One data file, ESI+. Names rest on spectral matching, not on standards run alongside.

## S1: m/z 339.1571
m/z 77.007 9 | 105.070 14 C8H9+ | 165.016 248 C6H6NaO4+ | 204.997 10 | 223.166 10 | 279.135 11 C17H20NaO2+ loss of C2H4O2 | 339.157 1000 C19H24NaO4+ precursor
-> Composition C19H24NaO4+; not identified further. Another ion of the same compound would help confirm this. (p = 0.96). RT 570 s.

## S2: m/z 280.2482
m/z 89.060 1000 | 107.070 50 C4H11O3+ | 113.132 23 | 133.086 338 | 151.097 600 C6H15O4+ | 201.184 24 | 263.221 354 C14H31O4+ loss of NH3
-> Likely formula C14H30O4 ([M+NH4]+, ion C14H34NO4+). (p = 0.99). RT 573 s.
Ranked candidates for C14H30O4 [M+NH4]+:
2-[2-(2-octoxyethoxy)ethoxy]ethanol, CCCCCCCCOCCOCCOCCO (43%)
other (57%)

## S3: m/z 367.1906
m/z 99.044 48 C5H7O2+ | 105.033 46 C7H5O+ | 121.101 203 C9H13+ | 133.101 82 C10H13+ | 147.116 39 | 159.080 23 | 163.112 134 C11H15O+ | 175.112 51 C12H15O+ | 181.122 384 C11H17O2+ | 187.075 1000 C12H11O2+ | 193.123 78 C12H17O2+ | 211.075 59 C14H11O2+ | 225.091 116 C15H13O2+ | 349.180 63 C23H25O3+ loss of H2O | 367.191 146 C23H27O4+ precursor
-> Composition C23H27O4+; not identified further. (p = 0.99). RT 578 s.

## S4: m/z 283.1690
m/z 109.101 71 C8H13+ | 115.054 38 | 117.070 130 C9H9+ | 137.096 683 C9H13O+ | 145.065 1000 C10H9O+ | 183.101 58 | 283.169 310 C19H23O2+ precursor
-> Likely formula C19H22O2 ([M+H]+, ion C19H23O2+). (p = 0.90). RT 580 s.

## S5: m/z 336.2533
m/z 121.101 95 C9H13+ | 135.117 51 C10H15+ | 140.037 39 | 147.116 36 | 175.149 40 | 199.148 123 | 235.169 143 C15H23O2+ | 245.153 39 | 259.206 84 C18H27O+ loss of C2H7NO2 | 261.184 30 | 273.185 88 C18H25O2+ loss of C2H9NO | 283.176 31 | 283.205 283 C20H27O+ loss of 2 H2O + NH3 | 301.180 114 | 301.215 1000 C20H29O2+ loss of H2O + NH3 | 319.190 86 | 319.226 956 C20H31O3+ loss of NH3 | 336.253 528 C20H34NO3+ precursor
-> Likely formula C20H30O3 ([M+NH4]+, ion C20H34NO3+). (p = 0.95). RT 583 s.

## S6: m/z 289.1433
m/z 90.977 136 | 105.033 773 C7H5O+ | 171.116 25 | 173.059 148 C11H9O2+ | 173.096 55 C12H13O+ | 173.132 22 | 189.127 60 C13H17O+ | 201.054 755 C12H9O3+ loss of C5H12O | 205.086 45 C12H13O3+ loss of C5H8O | 220.934 52 | 229.123 45 C15H17O2+ loss of C2H4O2 | 229.158 22 | 233.081 1000 C13H13O4+ loss of C4H8 | 243.174 22 | 257.117 21 | 271.169 73 | 289.143 232 C17H21O4+ precursor
-> Composition C17H21O4+; not identified further. (p = 0.99). RT 584 s.

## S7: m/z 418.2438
m/z 83.049 34 | 101.060 83 C5H9O2+ | 111.044 233 C6H7O2+ | 129.055 157 C6H9O3+ | 147.065 55 C6H11O4+ | 165.091 21 | 183.102 66 C10H15O3+ | 201.112 611 C10H17O4+ | 255.159 64 C14H23O4+ | 273.169 73 C14H25O5+ | 401.217 1000 C20H33O8+ loss of NH3
-> Composition C20H36NO8+; not identified further. (p = 1.00). RT 585 s.

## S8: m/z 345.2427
m/z 81.070 47 C6H9+ | 142.078 46 | 157.101 541 C12H13+ | 175.112 1000 C12H15O+ | 259.169 407 C17H23O2+ loss of C5H10O | 290.842 42 | 327.196 159 | 345.244 160 C22H33O3+ precursor
-> Composition C22H33O3+; not identified further. (p = 0.98). RT 586 s.

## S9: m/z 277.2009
m/z 83.086 45 C6H11+ | 87.044 1000 C4H7O2+ | 115.112 527 C7H15O+ | 117.091 270 C6H13O2+ | 133.102 49 C10H13+ | 145.100 156 C11H13+ | 147.117 196 C11H15+ | 157.102 77 | 159.117 109 C12H15+ | 171.138 62 C10H19O2+ | 173.154 242 C10H21O2+ | 201.163 850 | 231.175 100 | 259.089 58 | 259.133 97
-> Likely formula C14H28O5 ([M+H]+, ion C14H29O5+). (p = 0.92). RT 589 s.

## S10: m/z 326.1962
m/z 80.948 33 | 93.070 25 | 95.085 31 | 109.028 36 | 111.081 81 C7H11O+ | 119.086 68 C9H11+ | 137.096 44 C9H13O+ | 139.076 26 | 151.039 76 C8H7O3+ | 153.091 27 | 165.091 1000 C10H13O2+ | 177.055 41 C10H9O3+ | 179.107 236 C11H15O2+ | 196.143 26 | 207.102 458 C12H15O3+ | 225.112 83 C12H17O4+ | 291.195 31 | 326.198 193 C17H28NO5+ precursor
-> Composition C17H28NO5+; not identified further. (p = 0.95). RT 590 s.

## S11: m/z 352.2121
m/z 81.070 130 C6H9+ | 95.086 150 C7H11+ | 229.159 179 C16H21O+ | 231.174 460 C16H23O+ | 239.143 156 C17H19O+ | 243.174 316 C17H23O+ | 257.153 771 C17H21O2+ loss of C2H9NO3 | 259.169 220 C17H23O2+ loss of C2H7NO3 | 261.185 132 C17H25O2+ loss of C2H5NO3 | 271.169 268 C18H23O2+ loss of CH7NO3 | 273.185 155 C18H25O2+ loss of CH5NO3 | 275.164 664 C17H23O3+ loss of C2H7NO2 | 285.148 1000 C18H21O3+ loss of CH9NO2 | 303.159 745 C18H23O4+ loss of CH7NO | 317.174 215 C19H25O4+ loss of H2O + NH3 | 335.185 146 C19H27O5+ loss of NH3 | 335.295 122 | 352.214 171 C19H30NO5+ precursor
-> Composition C19H30NO5+; not identified further. (p = 1.00). RT 592 s.

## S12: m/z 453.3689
m/z 83.086 29 | 93.070 36 | 157.082 32 | 173.191 29 | 210.185 1000 C13H24NO+ | 226.181 41 C13H24NO2+ | 227.212 192 C13H27N2O+ | 395.129 34 | 435.360 36
-> Ion formula probably C26H49N2O4+. (p = 0.85). RT 592 s.

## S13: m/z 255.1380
m/z 91.054 177 C7H7+ | 105.033 1000 C7H5O+ | 115.054 168 C9H7+ | 131.085 100 C10H11+ | 149.096 77 C10H13O+ | 159.081 184 C11H11O+ loss of C6H8O | 163.075 76 C10H11O2+ loss of C7H8 | 167.085 56 C13H11+ loss of C4H8O2 | 179.086 78 C14H11+ loss of C3H8O2 | 181.101 54 C14H13+ loss of C3H6O2 | 194.109 155 C15H14+• | 195.138 92 | 199.075 119 C13H11O2+ loss of C4H8 | 209.132 369 C16H17+ loss of CH2O2 | 222.104 360 C16H14O+• | 227.143 201 C16H19O+ loss of CO | 237.127 271 C17H17O+ loss of H2O | 255.138 309 C17H19O2+ precursor
-> Composition C17H19O2+; not identified further. (p = 1.00). RT 595 s.

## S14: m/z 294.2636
m/z 85.101 151 C6H13+ | 87.044 275 C4H7O2+ | 89.060 1000 | 95.085 34 | 107.070 40 C4H11O3+ | 115.039 51 | 115.112 165 C7H15O+ | 115.964 41 | 133.086 270 | 151.096 731 C6H15O4+ | 164.118 25 | 173.153 112 | 220.121 43 | 233.091 45 | 248.090 25 | 248.113 171 | 276.110 135 | 277.237 217 C15H33O4+ loss of NH3
-> Likely formula C15H32O4 ([M+NH4]+, ion C15H36NO4+). (p = 0.96). RT 602 s.
Ranked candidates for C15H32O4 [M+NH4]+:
2-[2-(2-nonoxyethoxy)ethoxy]ethanol, CCCCCCCCCOCCOCCOCCO (45%)
2-[2-[2-(7-methyloctoxy)ethoxy]ethoxy]ethanol, CC(C)CCCCCCOCCOCCOCCO (4%)
other (51%)

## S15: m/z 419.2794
m/z 83.013 11 | 95.086 11 | 97.101 19 C7H13+ | 109.101 12 | 125.096 37 C8H13O+ | 137.096 19 C9H13O+ | 139.112 16 C9H15O+ | 151.112 10 | 153.128 14 | 180.114 16 | 181.122 266 C11H17O2+ | 191.106 17 C12H15O2+ | 209.117 387 C12H17O3+ | 211.169 16 C13H23O2+ | 221.153 17 C14H21O2+ | 321.168 74 C18H25O5+ loss of C7H14 | 391.146 14 | 419.279 1000 C25H39O5+ precursor
-> Composition C25H39O5+; not identified further. (p = 1.00). RT 602 s.

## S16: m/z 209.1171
m/z 80.948 52 | 82.945 78 | 83.049 67 C5H7O+ | 97.065 51 C6H9O+ | 107.049 51 C7H7O+ | 107.085 53 C8H11+ | 111.044 295 C6H7O2+ loss of C6H10O | 117.959 43 | 125.060 180 C7H9O2+ loss of C5H8O | 150.066 228 | 150.102 124 | 151.012 44 | 153.054 261 C8H9O3+ loss of C4H8 | 163.111 63 C11H15O+ loss of CH2O2 | 167.117 41 | 181.122 359 C11H17O2+ loss of CO | 191.107 191 C12H15O2+ loss of H2O | 209.117 1000 C12H17O3+ precursor
-> Composition C12H17O3+; not identified further. (p = 0.99). RT 606 s.

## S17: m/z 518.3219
m/z 86.097 152 C5H12N+ | 89.060 32 | 104.107 1000 C5H14NO+ | 133.086 22 | 146.982 170 C2H5NaO4P+ | 313.273 105 C19H37O3+ | 345.116 24 | 459.248 635 C21H41NaO7P+ loss of C3H9N | 518.322 209 C24H50NNaO7P+ precursor
-> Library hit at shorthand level: LPC 16:0 | C24H50NO7P | [M+Na]+. RT 613 s.

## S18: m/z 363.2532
m/z 90.977 117 | 105.070 204 C8H9+ | 107.085 125 C8H11+ | 109.101 207 C8H13+ | 127.112 902 C8H15O+ | 137.060 109 C8H9O2+ | 147.116 562 C11H15+ | 155.107 693 C9H15O2+ | 158.963 218 | 173.132 108 C13H17+ | 175.112 531 C12H15O+ | 193.122 216 C12H17O2+ | 231.174 234 C16H23O+ | 259.169 109 C17H23O2+ | 277.179 1000 C17H25O3+ loss of C5H10O | 327.232 98 C22H31O2+ loss of 2 H2O | 345.242 225 C22H33O3+ loss of H2O | 363.251 830 C22H35O4+ precursor
-> Composition C22H35O4+; not identified further. (p = 1.00). RT 615 s.

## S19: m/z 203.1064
m/z 105.070 29 | 133.101 38 | 161.096 1000 C11H13O+ loss of C2H2O | 175.112 201 C12H15O+ loss of CO | 203.107 531 C13H15O2+ precursor
-> Composition C13H15O2+; not identified further. (p = 1.00). RT 622 s.

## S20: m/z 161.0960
m/z 79.054 6 | 91.054 58 C7H7+ loss of C4H6O | 105.070 218 C8H9+ loss of C3H4O | 115.054 12 C9H7+ loss of C2H6O | 119.086 28 C9H11+ loss of C2H2O | 121.065 27 C8H9O+ loss of C3H4 | 128.062 26 C10H8+• | 130.014 6 | 131.085 45 C10H11+ loss of CH2O | 133.065 42 C9H9O+ loss of C2H4 | 133.075 6 | 133.101 211 C10H13+ loss of CO | 143.086 7 | 145.065 10 C10H9O+ loss of CH4 | 146.073 63 C10H10O+• | 161.096 1000 C11H13O+ precursor
-> Composition C11H13O+; not identified further. (p = 1.00). RT 623 s.

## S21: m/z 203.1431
m/z 119.085 15 C9H11+ loss of C5H8O | 157.102 37 C12H13+ loss of C2H6O | 161.083 24 | 161.096 188 C11H13O+ loss of C3H6 | 170.109 153 C13H14+• | 175.112 18 C12H15O+ loss of C2H4 | 185.132 235 C14H17+ loss of H2O | 186.104 22 | 203.144 1000 C14H19O+ precursor
-> Composition C14H19O+; not identified further. (p = 1.00). RT 624 s.

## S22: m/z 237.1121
m/z 83.049 75 C5H7O+ | 111.044 346 C6H7O2+ | 111.081 105 C7H11O+ | 125.023 82 C6H5O3+ | 125.060 106 C7H9O2+ | 135.044 74 C8H7O2+ | 139.039 55 C7H7O3+ loss of C6H10O | 149.096 53 C10H13O+ loss of C3H4O3 | 153.055 408 C8H9O3+ loss of C5H8O | 163.039 111 C9H7O3+ loss of C4H10O | 163.112 50 C11H15O+ loss of C2H2O3 | 181.049 668 C9H9O4+ loss of C4H8 | 181.122 92 C11H17O2+ loss of C2O2 | 191.107 287 C12H15O2+ loss of CH2O2 | 195.101 220 C11H15O3+ loss of C2H2O | 209.117 1000 C12H17O3+ loss of CO | 219.101 178 C13H15O3+ loss of H2O | 237.112 762 C13H17O4+ precursor
-> Composition C13H17O4+; not identified further. (p = 0.99). RT 627 s.

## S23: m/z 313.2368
m/z 83.049 64 C5H7O+ | 85.065 22 C5H9O+ | 95.085 17 | 101.060 297 C5H9O2+ | 109.101 16 | 111.044 455 C6H7O2+ | 113.060 17 | 129.055 389 C6H9O3+ | 147.065 219 C6H11O4+ | 183.102 42 C10H15O3+ | 201.112 22 C10H17O4+ | 313.237 1000 C18H33O4+ precursor
-> Composition C18H33O4+; not identified further. (p = 1.00). RT 628 s.

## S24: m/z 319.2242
m/z 95.085 17 C7H11+ | 107.085 19 C8H11+ | 109.101 15 C8H13+ | 121.101 17 C9H13+ | 133.065 141 C9H9O+ | 135.080 73 C9H11O+ | 149.097 14 | 150.104 123 C10H14O+• | 168.965 39 | 171.057 101 | 175.076 14 | 207.115 12 | 213.068 49 | 237.164 15 | 265.158 22 | 272.854 13 | 301.215 15 | 319.224 1000 C18H32NaO3+ precursor
-> Composition C18H32NaO3+; not identified further. Another ion of the same compound would help confirm this. (p = 0.97). RT 634 s.

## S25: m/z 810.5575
m/z 85.101 81 C6H13+ | 87.044 283 C4H7O2+ | 89.060 1000 C4H9O2+ | 121.065 136 C8H9O+ | 133.086 711 C6H13O3+ | 147.080 82 C10H11O+ | 177.113 210 C8H17O4+ | 193.230 67 | 203.774 57 | 238.206 70 | 247.205 91 C17H27O+ | 291.231 252 C19H31O2+ | 356.271 69 | 357.146 73 | 392.387 71 | 482.516 62 | 495.602 59 | 745.146 65
-> Likely formula C41H76O14 ([M+NH4]+, ion C41H80NO14+). (p = 0.93). RT 636 s.
Ranked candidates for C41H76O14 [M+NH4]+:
CCCCCCCCCc1ccc(OCCOCCOCCOCCOCCOCCOCCOCCOCCOCCOCCOCCOCCO)cc1 (44%)
CCCCCC(C)(CC)c1ccc(OCCOCCOCCOCCOCCOCCOCCOCCOCCOCCOCCOCCOCCO)cc1 (4%)
CCCCCCC(C)(C)c1ccc(OCCOCCOCCOCCOCCOCCOCCOCCOCCOCCOCCOCCOCCO)cc1 (4%)
CCC(C)CCC(CC)c1ccc(OCCOCCOCCOCCOCCOCCOCCOCCOCCOCCOCCOCCOCCO)cc1 (3%)
other (45%)

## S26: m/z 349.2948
m/z 85.101 195 C6H13+ | 89.060 1000 | 97.101 29 | 107.070 64 C4H11O3+ | 133.086 371 | 151.097 49 C6H15O4+ | 177.112 66 | 195.122 248 C8H19O5+ | 243.231 23 | 349.298 40 C19H41O5+ precursor
-> Composition C19H41O5+; not identified further. Class: Organooxygen compounds. (p = 1.00). RT 640 s.

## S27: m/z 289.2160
m/z 109.101 56 C8H13+ | 151.112 102 C10H15O+ | 179.106 117 C11H15O2+ | 180.114 787 C11H16O2+• | 181.123 18 | 204.131 18 | 230.106 20 | 230.128 25 | 271.204 59 | 289.216 1000 C19H29O2+ precursor
-> Ion formula probably C19H29O2+. (p = 0.57). RT 647 s.

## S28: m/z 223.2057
m/z 81.070 19 C6H9+ | 83.049 20 C5H7O+ | 83.086 38 C6H11+ | 85.101 11 C6H13+ | 93.070 19 C7H9+ | 95.085 25 C7H11+ | 97.065 41 C6H9O+ | 97.101 11 C7H13+ | 107.085 42 C8H11+ | 109.101 16 C8H13+ | 111.080 31 C7H11O+ | 121.101 18 C9H13+ | 125.096 202 C8H13O+ loss of C7H14 | 135.117 15 C10H15+ loss of C5H12O | 153.127 112 C10H17O+ loss of C5H10 | 164.082 12 | 167.143 11 C11H19O+ loss of C4H8 | 223.206 1000 C15H27O+ precursor
-> Composition C15H27O+; not identified further. (p = 1.00). RT 651 s.

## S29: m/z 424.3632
m/z 83.086 33 | 85.101 1000 C6H13+ | 89.060 422 | 97.101 33 | 99.117 130 C7H15+ | 101.096 27 | 103.075 25 | 111.117 31 | 117.091 169 C6H13O2+ | 133.086 390 | 141.164 157 C10H21+ | 151.096 209 C6H15O4+ | 191.128 113 C9H19O4+ | 209.138 127 C9H21O5+ | 239.150 90 C10H23O6+ | 267.181 95 C12H27O6+ | 407.339 81
-> Likely formula C22H46O6 ([M+NH4]+, ion C22H50NO6+). (p = 0.98). RT 651 s.
Ranked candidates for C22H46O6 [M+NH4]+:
CCCCCCCCCCOCC(C)OCC(C)OCCOCCOCCO (in silico) (17%)
other (83%)

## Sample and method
Source given for the study: environmental samples
Acquired on: Q Exactive
Sample: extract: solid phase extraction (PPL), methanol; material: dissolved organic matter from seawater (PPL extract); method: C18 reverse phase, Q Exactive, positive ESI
Data set: Lab ETNP 2017 and 2018
